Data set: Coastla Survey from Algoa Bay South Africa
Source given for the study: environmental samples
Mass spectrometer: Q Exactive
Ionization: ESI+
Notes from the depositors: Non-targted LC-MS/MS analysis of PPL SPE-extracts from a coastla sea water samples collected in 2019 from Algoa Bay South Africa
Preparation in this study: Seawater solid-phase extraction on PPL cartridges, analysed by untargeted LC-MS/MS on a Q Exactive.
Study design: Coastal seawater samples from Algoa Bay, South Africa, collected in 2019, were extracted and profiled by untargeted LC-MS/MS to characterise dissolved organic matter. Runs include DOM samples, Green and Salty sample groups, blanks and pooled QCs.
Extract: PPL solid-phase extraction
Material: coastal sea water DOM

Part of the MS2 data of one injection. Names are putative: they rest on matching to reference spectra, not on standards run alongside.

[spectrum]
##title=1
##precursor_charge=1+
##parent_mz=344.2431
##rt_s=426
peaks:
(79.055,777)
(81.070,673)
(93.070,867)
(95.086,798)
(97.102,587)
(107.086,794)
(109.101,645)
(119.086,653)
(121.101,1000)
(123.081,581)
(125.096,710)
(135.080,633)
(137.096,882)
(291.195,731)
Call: Ion formula C18H34NO5+; adduct and structure open. Confidence 1.00.
Fragment ions: 291.195 = C18H27O3+; 137.096 = C9H13O+; 135.080 = C9H11O+; 125.096 = C8H13O+; 123.081 = C8H11O+; 121.101 = C9H13+; 119.086 = C9H11+; 109.101 = C8H13+; 107.086 = C8H11+; 97.102 = C7H13+; 95.086 = C7H11+; 93.070 = C7H9+; 81.070 = C6H9+; 79.055 = C6H7+

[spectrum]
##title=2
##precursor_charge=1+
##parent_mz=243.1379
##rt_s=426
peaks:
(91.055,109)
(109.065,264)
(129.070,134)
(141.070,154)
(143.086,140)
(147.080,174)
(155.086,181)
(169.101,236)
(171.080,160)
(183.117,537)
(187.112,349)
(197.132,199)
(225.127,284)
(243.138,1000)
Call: Ion formula C16H19O2+; adduct and structure open. Confidence 1.00.
Fragment ions: 243.138 = precursor; 225.127 = C16H17O+; 197.132 = C15H17+; 187.112 = C13H15O+; 183.117 = C14H15+; 171.080 = C12H11O+; 169.101 = C13H13+; 155.086 = C12H11+; 147.080 = C10H11O+; 143.086 = C11H11+; 141.070 = C11H9+; 129.070 = C10H9+; 109.065 = C7H9O+; 91.055 = C7H7+

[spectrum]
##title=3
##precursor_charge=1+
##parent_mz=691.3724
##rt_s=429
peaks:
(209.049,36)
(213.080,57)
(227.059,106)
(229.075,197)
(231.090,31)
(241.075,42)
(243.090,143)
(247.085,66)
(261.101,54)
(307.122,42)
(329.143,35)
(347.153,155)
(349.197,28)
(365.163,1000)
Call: No annotation.

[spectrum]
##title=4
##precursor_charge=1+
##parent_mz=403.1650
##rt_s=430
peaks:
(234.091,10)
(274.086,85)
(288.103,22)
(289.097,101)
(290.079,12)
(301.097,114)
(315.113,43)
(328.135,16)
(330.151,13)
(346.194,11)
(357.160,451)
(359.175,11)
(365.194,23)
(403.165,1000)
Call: Best ion formula, uncertain: C24H23N2O4+. Confidence 0.66.
Fragment ions: 403.165 = precursor; 357.160 = C23H21N2O2+; 315.113 = C20H15N2O2+; 301.097 = C19H13N2O2+; 289.097 = C18H13N2O2+; 288.103 = C19H14NO2+; 274.086 = C18H12NO2+

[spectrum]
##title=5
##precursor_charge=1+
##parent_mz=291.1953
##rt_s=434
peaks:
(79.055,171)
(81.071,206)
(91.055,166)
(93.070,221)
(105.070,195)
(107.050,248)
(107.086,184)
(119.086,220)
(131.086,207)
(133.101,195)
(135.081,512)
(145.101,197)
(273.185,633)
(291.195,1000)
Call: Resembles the [M+H]+ spectrum of 8-[3-oxo-2-[(E)-pent-2-enyl]cyclopenten-1-yl]octanoic acid (CCC=CCC1=C(CCCCCCCC(=O)O)CCC1=O, m/z 293.2111); the precursor differs by -H2. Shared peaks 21, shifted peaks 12. So [M+H]+ of C18H26O3. Suggests two fewer hydrogens (one more ring or double bond). Treat the relationship as a lead only.
Fragment ions: 291.195 = precursor; 273.185 = C18H25O2+; 145.101 = C11H13+; 135.081 = C9H11O+; 133.101 = C10H13+; 131.086 = C10H11+; 119.086 = C9H11+; 107.086 = C8H11+; 107.050 = C7H7O+; 105.070 = C8H9+; 93.070 = C7H9+; 91.055 = C7H7+; 81.071 = C6H9+; 79.055 = C6H7+

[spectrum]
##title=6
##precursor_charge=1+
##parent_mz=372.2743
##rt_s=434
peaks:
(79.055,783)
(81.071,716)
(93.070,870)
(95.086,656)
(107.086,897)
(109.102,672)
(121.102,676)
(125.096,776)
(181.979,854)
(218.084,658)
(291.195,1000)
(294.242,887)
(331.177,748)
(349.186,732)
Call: Ion formula C20H38NO5+; adduct and structure open. Confidence 0.98.
Fragment ions: 291.195 = C18H27O3+; 125.096 = C8H13O+; 121.102 = C9H13+; 109.102 = C8H13+; 107.086 = C8H11+; 95.086 = C7H11+; 93.070 = C7H9+; 81.071 = C6H9+; 79.055 = C6H7+

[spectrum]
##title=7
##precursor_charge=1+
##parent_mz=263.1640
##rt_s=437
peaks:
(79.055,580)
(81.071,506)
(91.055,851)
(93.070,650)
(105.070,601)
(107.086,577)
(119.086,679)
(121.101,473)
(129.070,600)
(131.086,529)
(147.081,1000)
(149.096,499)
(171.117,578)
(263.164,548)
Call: Ion formula C16H23O3+; adduct and structure open. Confidence 1.00.
Fragment ions: 263.164 = precursor; 171.117 = C13H15+; 149.096 = C10H13O+; 147.081 = C10H11O+; 131.086 = C10H11+; 129.070 = C10H9+; 121.101 = C9H13+; 119.086 = C9H11+; 107.086 = C8H11+; 105.070 = C8H9+; 93.070 = C7H9+; 91.055 = C7H7+; 81.071 = C6H9+; 79.055 = C6H7+

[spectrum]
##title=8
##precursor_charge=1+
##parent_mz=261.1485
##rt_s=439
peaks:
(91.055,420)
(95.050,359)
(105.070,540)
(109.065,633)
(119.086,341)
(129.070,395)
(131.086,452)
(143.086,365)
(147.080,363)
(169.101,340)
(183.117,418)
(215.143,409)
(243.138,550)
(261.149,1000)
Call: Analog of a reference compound (CCCCC=CC=CC1=C(C=CCCCCC(=O)O)CCC1=O); mass difference -56.0626, -C4H8. 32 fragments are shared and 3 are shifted. So [M+H]+ of C16H20O3. Treat the relationship as a lead only.
Fragment ions: 261.149 = precursor; 243.138 = C16H19O2+; 215.143 = C15H19O+; 183.117 = C14H15+; 169.101 = C13H13+; 147.080 = C10H11O+; 143.086 = C11H11+; 131.086 = C10H11+; 129.070 = C10H9+; 119.086 = C9H11+; 105.070 = C8H9+; 95.050 = C6H7O+; 91.055 = C7H7+

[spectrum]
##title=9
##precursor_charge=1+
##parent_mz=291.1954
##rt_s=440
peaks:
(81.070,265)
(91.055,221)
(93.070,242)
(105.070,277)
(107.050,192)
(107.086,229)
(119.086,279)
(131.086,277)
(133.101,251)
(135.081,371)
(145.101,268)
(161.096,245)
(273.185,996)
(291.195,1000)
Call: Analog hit: Prostaglandin A1 | CCCCCC(O)C=CC1C=CC(=O)C1CCCCCCC(=O)O | [M+H-H2O]+ | delta -28.0313 | -C2H4. (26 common, 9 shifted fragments) Ion formula C18H27O3+. Treat the relationship as a lead only.
Fragment ions: 291.195 = precursor; 273.185 = C18H25O2+; 161.096 = C11H13O+; 145.101 = C11H13+; 135.081 = C9H11O+; 133.101 = C10H13+; 131.086 = C10H11+; 119.086 = C9H11+; 107.086 = C8H11+; 107.050 = C7H7O+; 105.070 = C8H9+; 93.070 = C7H9+; 91.055 = C7H7+; 81.070 = C6H9+

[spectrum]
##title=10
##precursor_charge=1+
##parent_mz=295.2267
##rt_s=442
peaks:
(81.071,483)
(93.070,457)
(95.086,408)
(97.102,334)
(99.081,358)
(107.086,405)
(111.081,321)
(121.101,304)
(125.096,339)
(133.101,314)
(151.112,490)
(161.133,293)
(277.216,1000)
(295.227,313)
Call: Ion formula C18H31O3+; adduct and structure open. Confidence 1.00.
Fragment ions: 295.227 = precursor; 277.216 = C18H29O2+; 161.133 = C12H17+; 151.112 = C10H15O+; 133.101 = C10H13+; 125.096 = C8H13O+; 121.101 = C9H13+; 111.081 = C7H11O+; 107.086 = C8H11+; 99.081 = C6H11O+; 97.102 = C7H13+; 95.086 = C7H11+; 93.070 = C7H9+; 81.071 = C6H9+

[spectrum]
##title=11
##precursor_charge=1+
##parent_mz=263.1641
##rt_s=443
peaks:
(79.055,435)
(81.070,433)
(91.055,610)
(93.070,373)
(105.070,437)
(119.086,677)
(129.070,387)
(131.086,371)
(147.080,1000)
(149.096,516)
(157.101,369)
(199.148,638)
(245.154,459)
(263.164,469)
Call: Ion formula C16H23O3+; adduct and structure open. Confidence 1.00.
Fragment ions: 263.164 = precursor; 245.154 = C16H21O2+; 199.148 = C15H19+; 157.101 = C12H13+; 149.096 = C10H13O+; 147.080 = C10H11O+; 131.086 = C10H11+; 129.070 = C10H9+; 119.086 = C9H11+; 105.070 = C8H9+; 93.070 = C7H9+; 91.055 = C7H7+; 81.070 = C6H9+; 79.055 = C6H7+

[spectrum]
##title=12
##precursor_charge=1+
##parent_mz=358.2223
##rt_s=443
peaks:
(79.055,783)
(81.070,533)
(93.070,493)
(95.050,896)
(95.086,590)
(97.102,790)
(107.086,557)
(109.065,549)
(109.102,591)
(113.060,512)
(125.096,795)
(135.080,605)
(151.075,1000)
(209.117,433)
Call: Likely formula C18H28O6 ([M+NH4]+, ion C18H32NO6+). Confidence 0.98.
Fragment ions: 209.117 = C12H17O3+; 151.075 = C9H11O2+; 135.080 = C9H11O+; 125.096 = C8H13O+; 113.060 = C6H9O2+; 109.102 = C8H13+; 109.065 = C7H9O+; 107.086 = C8H11+; 97.102 = C7H13+; 95.086 = C7H11+; 95.050 = C6H7O+; 93.070 = C7H9+; 81.070 = C6H9+; 79.055 = C6H7+

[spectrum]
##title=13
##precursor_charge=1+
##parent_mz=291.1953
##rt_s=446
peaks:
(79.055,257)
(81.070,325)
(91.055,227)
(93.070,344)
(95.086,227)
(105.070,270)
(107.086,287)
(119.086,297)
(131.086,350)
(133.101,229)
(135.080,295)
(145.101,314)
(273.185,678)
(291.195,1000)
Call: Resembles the [M+H-H2O]+ spectrum of FA 18:4+1O (CCC=CCC1C(=O)C=CC1CCCCCCCC(=O)O, m/z 275.2006); the precursor differs by +O. 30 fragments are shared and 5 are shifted. Ion formula C18H27O3+. Most simply an extra oxygen (hydroxylated or oxidized form), position undetermined. The formula is firmer than the structure.
Fragment ions: 291.195 = precursor; 273.185 = C18H25O2+; 145.101 = C11H13+; 135.080 = C9H11O+; 133.101 = C10H13+; 131.086 = C10H11+; 119.086 = C9H11+; 107.086 = C8H11+; 105.070 = C8H9+; 95.086 = C7H11+; 93.070 = C7H9+; 91.055 = C7H7+; 81.070 = C6H9+; 79.055 = C6H7+

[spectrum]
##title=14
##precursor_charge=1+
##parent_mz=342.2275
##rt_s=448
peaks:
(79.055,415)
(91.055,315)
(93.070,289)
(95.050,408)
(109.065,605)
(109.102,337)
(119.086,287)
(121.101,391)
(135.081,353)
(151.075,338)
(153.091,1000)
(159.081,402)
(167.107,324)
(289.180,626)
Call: Likely formula C18H28O5 ([M+NH4]+, ion C18H32NO5+). Confidence 0.95.
Fragment ions: 289.180 = C18H25O3+; 167.107 = C10H15O2+; 159.081 = C11H11O+; 153.091 = C9H13O2+; 151.075 = C9H11O2+; 135.081 = C9H11O+; 121.101 = C9H13+; 119.086 = C9H11+; 109.102 = C8H13+; 109.065 = C7H9O+; 95.050 = C6H7O+; 93.070 = C7H9+; 91.055 = C7H7+; 79.055 = C6H7+

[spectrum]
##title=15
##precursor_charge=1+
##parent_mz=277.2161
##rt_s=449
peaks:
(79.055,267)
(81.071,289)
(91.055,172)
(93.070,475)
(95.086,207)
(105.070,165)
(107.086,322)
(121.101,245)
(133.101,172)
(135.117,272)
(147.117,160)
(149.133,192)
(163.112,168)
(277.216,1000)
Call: Ion formula C18H29O2+; adduct and structure open. Confidence 1.00.
Fragment ions: 277.216 = precursor; 163.112 = C11H15O+; 149.133 = C11H17+; 147.117 = C11H15+; 135.117 = C10H15+; 133.101 = C10H13+; 121.101 = C9H13+; 107.086 = C8H11+; 105.070 = C8H9+; 95.086 = C7H11+; 93.070 = C7H9+; 91.055 = C7H7+; 81.071 = C6H9+; 79.055 = C6H7+

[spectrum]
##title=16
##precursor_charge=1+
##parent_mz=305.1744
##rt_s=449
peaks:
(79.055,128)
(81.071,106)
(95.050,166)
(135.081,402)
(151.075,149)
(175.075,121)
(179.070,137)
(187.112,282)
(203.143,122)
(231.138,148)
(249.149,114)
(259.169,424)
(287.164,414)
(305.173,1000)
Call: Ion formula C18H25O4+; adduct and structure open. Confidence 0.94.
Fragment ions: 305.173 = precursor; 287.164 = C18H23O3+; 259.169 = C17H23O2+; 249.149 = C15H21O3+; 231.138 = C15H19O2+; 203.143 = C14H19O+; 187.112 = C13H15O+; 179.070 = C10H11O3+; 175.075 = C11H11O2+; 151.075 = C9H11O2+; 135.081 = C9H11O+; 95.050 = C6H7O+; 81.071 = C6H9+; 79.055 = C6H7+

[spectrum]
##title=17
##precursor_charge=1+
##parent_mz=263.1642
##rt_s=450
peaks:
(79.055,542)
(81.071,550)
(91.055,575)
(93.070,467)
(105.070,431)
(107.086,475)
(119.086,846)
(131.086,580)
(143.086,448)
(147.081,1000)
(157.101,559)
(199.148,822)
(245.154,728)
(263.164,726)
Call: Ion formula C16H23O3+; adduct and structure open. Confidence 1.00.
Fragment ions: 263.164 = precursor; 245.154 = C16H21O2+; 199.148 = C15H19+; 157.101 = C12H13+; 147.081 = C10H11O+; 143.086 = C11H11+; 131.086 = C10H11+; 119.086 = C9H11+; 107.086 = C8H11+; 105.070 = C8H9+; 93.070 = C7H9+; 91.055 = C7H7+; 81.071 = C6H9+; 79.055 = C6H7+

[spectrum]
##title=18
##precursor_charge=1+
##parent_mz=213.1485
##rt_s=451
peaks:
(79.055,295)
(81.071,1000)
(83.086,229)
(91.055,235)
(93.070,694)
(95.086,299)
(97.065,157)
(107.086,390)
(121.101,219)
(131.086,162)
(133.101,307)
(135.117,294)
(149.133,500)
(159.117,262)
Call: Ion formula C12H21O3+; adduct and structure open. Confidence 1.00.
Fragment ions: 159.117 = C12H15+; 149.133 = C11H17+; 135.117 = C10H15+; 133.101 = C10H13+; 131.086 = C10H11+; 121.101 = C9H13+; 107.086 = C8H11+; 97.065 = C6H9O+; 95.086 = C7H11+; 93.070 = C7H9+; 91.055 = C7H7+; 83.086 = C6H11+; 81.071 = C6H9+; 79.055 = C6H7+

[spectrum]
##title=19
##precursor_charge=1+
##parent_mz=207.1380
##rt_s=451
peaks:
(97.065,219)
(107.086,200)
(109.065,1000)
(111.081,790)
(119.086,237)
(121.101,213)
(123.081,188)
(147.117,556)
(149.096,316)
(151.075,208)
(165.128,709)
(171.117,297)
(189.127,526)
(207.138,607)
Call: Ion formula C13H19O2+; adduct and structure open. Confidence 1.00.
Fragment ions: 207.138 = precursor; 189.127 = C13H17O+; 171.117 = C13H15+; 165.128 = C11H17O+; 151.075 = C9H11O2+; 149.096 = C10H13O+; 147.117 = C11H15+; 123.081 = C8H11O+; 121.101 = C9H13+; 119.086 = C9H11+; 111.081 = C7H11O+; 109.065 = C7H9O+; 107.086 = C8H11+; 97.065 = C6H9O+
Possible structures for C13H18O2 [M+H]+ (probability): 0.06 4-Oxo-b-ionone, CC(=O)C=CC1=C(C)C(=O)CCC1(C)C; 0.04 CC1=CCC2(O1)C(C)=CC(=O)CC2(C)C; 0.04 3,5,5-trimethyl-4-[(E)-3-oxobut-1-enyl]cyclohex-3-en-1-one, CC(=O)C=CC1=C(C)CC(=O)CC1(C)C; 0.86 not listed

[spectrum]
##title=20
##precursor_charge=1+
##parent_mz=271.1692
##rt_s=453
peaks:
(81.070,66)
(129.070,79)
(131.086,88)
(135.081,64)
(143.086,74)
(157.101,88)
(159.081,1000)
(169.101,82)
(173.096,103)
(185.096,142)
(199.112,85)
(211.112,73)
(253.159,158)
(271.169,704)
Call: Ion formula C18H23O2+; adduct and structure open. Confidence 1.00.
Fragment ions: 271.169 = precursor; 253.159 = C18H21O+; 211.112 = C15H15O+; 199.112 = C14H15O+; 185.096 = C13H13O+; 173.096 = C12H13O+; 169.101 = C13H13+; 159.081 = C11H11O+; 157.101 = C12H13+; 143.086 = C11H11+; 135.081 = C9H11O+; 131.086 = C10H11+; 129.070 = C10H9+; 81.070 = C6H9+

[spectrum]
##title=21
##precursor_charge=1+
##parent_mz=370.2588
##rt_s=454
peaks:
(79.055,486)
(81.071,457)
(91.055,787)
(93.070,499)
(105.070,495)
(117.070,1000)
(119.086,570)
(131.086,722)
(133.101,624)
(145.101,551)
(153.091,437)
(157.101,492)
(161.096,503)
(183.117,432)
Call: Level 3: related to the [M+NH4]+ ion of 7-hydroxy-1,4a-dimethyl-9-oxo-7-propan-2-yl-2,3,4,4b,5,6,10,10a-octahydrophenanthrene-1-carboxylic acid, CC(C)C1(O)C=C2C(=O)CC3C(C)(C(=O)O)CCCC3(C)C2CC1, with +H2O (+18.0106 Da). 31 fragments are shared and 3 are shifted. Ion formula C20H36NO5+. Treat the relationship as a lead only.
Fragment ions: 183.117 = C14H15+; 161.096 = C11H13O+; 157.101 = C12H13+; 153.091 = C9H13O2+; 145.101 = C11H13+; 133.101 = C10H13+; 131.086 = C10H11+; 119.086 = C9H11+; 117.070 = C9H9+; 105.070 = C8H9+; 93.070 = C7H9+; 91.055 = C7H7+; 81.071 = C6H9+; 79.055 = C6H7+

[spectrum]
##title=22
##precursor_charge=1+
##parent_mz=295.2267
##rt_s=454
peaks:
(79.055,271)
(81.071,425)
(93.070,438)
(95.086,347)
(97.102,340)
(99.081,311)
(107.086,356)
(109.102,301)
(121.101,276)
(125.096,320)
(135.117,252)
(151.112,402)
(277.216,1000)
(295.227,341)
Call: Ion formula C18H31O3+; adduct and structure open. Confidence 1.00.
Fragment ions: 295.227 = precursor; 277.216 = C18H29O2+; 151.112 = C10H15O+; 135.117 = C10H15+; 125.096 = C8H13O+; 121.101 = C9H13+; 109.102 = C8H13+; 107.086 = C8H11+; 99.081 = C6H11O+; 97.102 = C7H13+; 95.086 = C7H11+; 93.070 = C7H9+; 81.071 = C6H9+; 79.055 = C6H7+

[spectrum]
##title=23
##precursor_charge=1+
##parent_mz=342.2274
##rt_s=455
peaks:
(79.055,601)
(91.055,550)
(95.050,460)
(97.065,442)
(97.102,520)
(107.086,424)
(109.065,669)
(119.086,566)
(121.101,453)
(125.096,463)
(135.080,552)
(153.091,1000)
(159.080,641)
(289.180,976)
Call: Likely formula C18H28O5 ([M+NH4]+, ion C18H32NO5+). Confidence 0.96.
Fragment ions: 289.180 = C18H25O3+; 159.080 = C11H11O+; 153.091 = C9H13O2+; 135.080 = C9H11O+; 125.096 = C8H13O+; 121.101 = C9H13+; 119.086 = C9H11+; 109.065 = C7H9O+; 107.086 = C8H11+; 97.102 = C7H13+; 97.065 = C6H9O+; 95.050 = C6H7O+; 91.055 = C7H7+; 79.055 = C6H7+

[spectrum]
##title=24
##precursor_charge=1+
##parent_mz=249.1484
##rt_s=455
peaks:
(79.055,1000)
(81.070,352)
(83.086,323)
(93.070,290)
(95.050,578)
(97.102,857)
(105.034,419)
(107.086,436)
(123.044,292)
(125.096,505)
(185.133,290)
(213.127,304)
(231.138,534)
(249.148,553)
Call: Ion formula C15H21O3+; adduct and structure open. Confidence 1.00.
Fragment ions: 249.148 = precursor; 231.138 = C15H19O2+; 213.127 = C15H17O+; 185.133 = C14H17+; 125.096 = C8H13O+; 123.044 = C7H7O2+; 107.086 = C8H11+; 105.034 = C7H5O+; 97.102 = C7H13+; 95.050 = C6H7O+; 93.070 = C7H9+; 83.086 = C6H11+; 81.070 = C6H9+; 79.055 = C6H7+

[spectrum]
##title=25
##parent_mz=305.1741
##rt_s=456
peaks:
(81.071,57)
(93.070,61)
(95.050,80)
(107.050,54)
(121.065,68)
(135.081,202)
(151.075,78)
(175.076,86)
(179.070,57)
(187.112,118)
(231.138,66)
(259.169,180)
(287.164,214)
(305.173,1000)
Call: Unknown.

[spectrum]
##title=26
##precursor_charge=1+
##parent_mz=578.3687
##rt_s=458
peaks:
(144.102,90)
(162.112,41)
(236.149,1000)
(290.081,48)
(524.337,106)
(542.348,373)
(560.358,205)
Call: Ion formula C32H52NO8+; adduct and structure open. Confidence 0.98.
Fragment ions: 560.358 = C32H50NO7+; 542.348 = C32H48NO6+; 524.337 = C32H46NO5+; 290.081 = C18H12NO3+; 236.149 = C10H22NO5+; 162.112 = C7H16NO3+; 144.102 = C7H14NO2+

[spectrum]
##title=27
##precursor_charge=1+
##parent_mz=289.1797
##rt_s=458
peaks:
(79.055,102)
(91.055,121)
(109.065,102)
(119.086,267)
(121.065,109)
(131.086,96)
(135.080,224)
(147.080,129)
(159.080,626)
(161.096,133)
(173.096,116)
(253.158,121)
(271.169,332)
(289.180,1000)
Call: Ion formula C18H25O3+; adduct and structure open. Confidence 1.00.
Fragment ions: 289.180 = precursor; 271.169 = C18H23O2+; 253.158 = C18H21O+; 173.096 = C12H13O+; 161.096 = C11H13O+; 159.080 = C11H11O+; 147.080 = C10H11O+; 135.080 = C9H11O+; 131.086 = C10H11+; 121.065 = C8H9O+; 119.086 = C9H11+; 109.065 = C7H9O+; 91.055 = C7H7+; 79.055 = C6H7+

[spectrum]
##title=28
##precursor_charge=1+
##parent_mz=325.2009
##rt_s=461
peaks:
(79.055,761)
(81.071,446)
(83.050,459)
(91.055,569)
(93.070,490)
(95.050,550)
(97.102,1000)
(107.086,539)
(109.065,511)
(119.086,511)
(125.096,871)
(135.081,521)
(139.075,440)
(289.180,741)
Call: Ion formula C18H29O5+; adduct and structure open. Confidence 1.00.
Fragment ions: 289.180 = C18H25O3+; 139.075 = C8H11O2+; 135.081 = C9H11O+; 125.096 = C8H13O+; 119.086 = C9H11+; 109.065 = C7H9O+; 107.086 = C8H11+; 97.102 = C7H13+; 95.050 = C6H7O+; 93.070 = C7H9+; 91.055 = C7H7+; 83.050 = C5H7O+; 81.071 = C6H9+; 79.055 = C6H7+

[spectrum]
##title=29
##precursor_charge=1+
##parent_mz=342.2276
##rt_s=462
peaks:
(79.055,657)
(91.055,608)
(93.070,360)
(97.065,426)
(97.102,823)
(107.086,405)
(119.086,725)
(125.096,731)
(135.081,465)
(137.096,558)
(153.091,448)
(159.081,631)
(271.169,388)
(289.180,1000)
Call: Likely formula C18H28O5 ([M+NH4]+, ion C18H32NO5+). Confidence 0.98.
Fragment ions: 289.180 = C18H25O3+; 271.169 = C18H23O2+; 159.081 = C11H11O+; 153.091 = C9H13O2+; 137.096 = C9H13O+; 135.081 = C9H11O+; 125.096 = C8H13O+; 119.086 = C9H11+; 107.086 = C8H11+; 97.102 = C7H13+; 97.065 = C6H9O+; 93.070 = C7H9+; 91.055 = C7H7+; 79.055 = C6H7+

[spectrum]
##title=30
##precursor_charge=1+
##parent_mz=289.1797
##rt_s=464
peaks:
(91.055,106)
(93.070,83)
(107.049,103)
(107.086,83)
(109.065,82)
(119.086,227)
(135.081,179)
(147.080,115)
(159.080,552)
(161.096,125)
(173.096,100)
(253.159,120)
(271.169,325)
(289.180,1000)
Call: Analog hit: a known compound | CCCCC=CC=CC1=C(C=CCCCCC(=O)O)CCC1=O | [M+H]+ | delta -28.0313 | -C2H4. (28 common, 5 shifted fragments) Formula C18H24O3, [M+H]+. The formula is firmer than the structure. May be an in-source fragment of 28.
Fragment ions: 289.180 = precursor; 271.169 = C18H23O2+; 253.159 = C18H21O+; 173.096 = C12H13O+; 161.096 = C11H13O+; 159.080 = C11H11O+; 147.080 = C10H11O+; 135.081 = C9H11O+; 119.086 = C9H11+; 107.049 = C7H7O+; 93.070 = C7H9+; 91.055 = C7H7+

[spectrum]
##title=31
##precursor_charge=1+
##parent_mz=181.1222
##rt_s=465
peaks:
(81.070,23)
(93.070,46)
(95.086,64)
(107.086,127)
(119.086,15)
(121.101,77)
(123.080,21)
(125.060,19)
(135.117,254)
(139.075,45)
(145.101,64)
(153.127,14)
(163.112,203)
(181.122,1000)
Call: Neutral formula C11H16O2 ([M+H]+); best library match Dihydroactinidiolide, SMILES CC1(C)CCCC2(C)OC(=O)C=C12.
Fragment ions: 181.122 = precursor; 163.112 = C11H15O+; 153.127 = C10H17O+; 145.101 = C11H13+; 139.075 = C8H11O2+; 135.117 = C10H15+; 125.060 = C7H9O2+; 123.080 = C8H11O+; 121.101 = C9H13+; 119.086 = C9H11+; 107.086 = C8H11+; 95.086 = C7H11+; 93.070 = C7H9+; 81.070 = C6H9+

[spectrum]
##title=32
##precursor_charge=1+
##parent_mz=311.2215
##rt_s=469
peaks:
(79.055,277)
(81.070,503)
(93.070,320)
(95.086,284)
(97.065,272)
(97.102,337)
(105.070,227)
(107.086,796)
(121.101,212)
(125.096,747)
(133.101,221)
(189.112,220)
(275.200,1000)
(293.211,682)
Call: Ion formula C18H31O4+; adduct and structure open. Likely class: Fatty Acyls. Confidence 1.00.
Fragment ions: 293.211 = C18H29O3+; 275.200 = C18H27O2+; 189.112 = C9H17O4+; 133.101 = C10H13+; 125.096 = C8H13O+; 121.101 = C9H13+; 107.086 = C8H11+; 105.070 = C8H9+; 97.102 = C7H13+; 97.065 = C6H9O+; 95.086 = C7H11+; 93.070 = C7H9+; 81.070 = C6H9+; 79.055 = C6H7+

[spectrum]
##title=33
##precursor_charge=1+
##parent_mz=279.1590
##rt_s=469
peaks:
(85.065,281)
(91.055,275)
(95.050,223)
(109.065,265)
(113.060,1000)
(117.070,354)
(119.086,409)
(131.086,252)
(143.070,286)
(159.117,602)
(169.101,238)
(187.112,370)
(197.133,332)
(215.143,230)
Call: Ion formula C16H23O4+; adduct and structure open. Confidence 1.00.
Fragment ions: 215.143 = C15H19O+; 197.133 = C15H17+; 187.112 = C13H15O+; 169.101 = C13H13+; 159.117 = C12H15+; 143.070 = C7H11O3+; 131.086 = C10H11+; 119.086 = C9H11+; 117.070 = C9H9+; 113.060 = C6H9O2+; 109.065 = C7H9O+; 95.050 = C6H7O+; 91.055 = C7H7+; 85.065 = C5H9O+
